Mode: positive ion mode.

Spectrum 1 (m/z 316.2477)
85.029: 999 <C4H5O2+>; 316.248: 568 <C17H34NO4+ precursor>; 212.201: 183 <C13H26NO+ loss of C4H8O3>; 257.175: 102 <C14H25O4+ loss of C3H9N>; 93.070: 86 <C7H9+>; 95.086: 79 <C7H11+>; 155.143: 66 <C10H19O+ loss of C7H15NO3>; 111.081: 63 <C7H11O+>; 125.096: 63 <C8H13O+ loss of C9H21NO3>; 83.086: 59 <C6H11+>
Annotation: acylcarnitine; CAR 10:0; C17H33NO4; [M+H]+. Retention time: 4.2 min.

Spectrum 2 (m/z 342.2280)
240.232: 999 <C15H30NO+ loss of C3H2O4>; 189.112: 717 <C9H17O4+ loss of C9H15NO>; 95.086: 703 <C7H11+>; 76.040: 562 <C2H6NO2+>; 125.096: 447 <C8H13O+>; 109.101: 384 <C8H13+>; 249.185: 377 <C16H25O2+ loss of C2H7NO3>; 251.201: 371 <C16H27O2+ loss of C2H5NO3>; 326.232: 367; 81.070: 344 <C6H9+>
Annotation: Ion formula probably C18H32NO5+. (p = 0.74). Retention time: 4.2 min.

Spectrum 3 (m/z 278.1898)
278.190: 999 <C20H24N+ precursor>; 233.133: 386 <C18H17+ loss of C2H7N>; 91.055: 303 <C7H7+ loss of C13H17N>; 105.070: 283 <C8H9+ loss of C12H15N>; 219.057: 243; 117.070: 240 <C9H9+ loss of C11H15N>; 191.085: 123 <C15H11+ loss of C5H13N>; 81.070: 122 <C6H9+ loss of C14H15N>; 149.023: 121; 95.086: 113 <C7H11+ loss of C13H13N>
Annotation: The ion is C20H24N+. (p = 1.00). Retention time: 4.2 min.

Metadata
Organism or sample type: Homo sapiens
Acquired on: Q Exactive
Preparation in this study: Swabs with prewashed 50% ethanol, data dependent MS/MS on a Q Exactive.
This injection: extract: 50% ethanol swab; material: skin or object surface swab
Study: MS Group 4 Person 4.1 through 4.4
MassIVE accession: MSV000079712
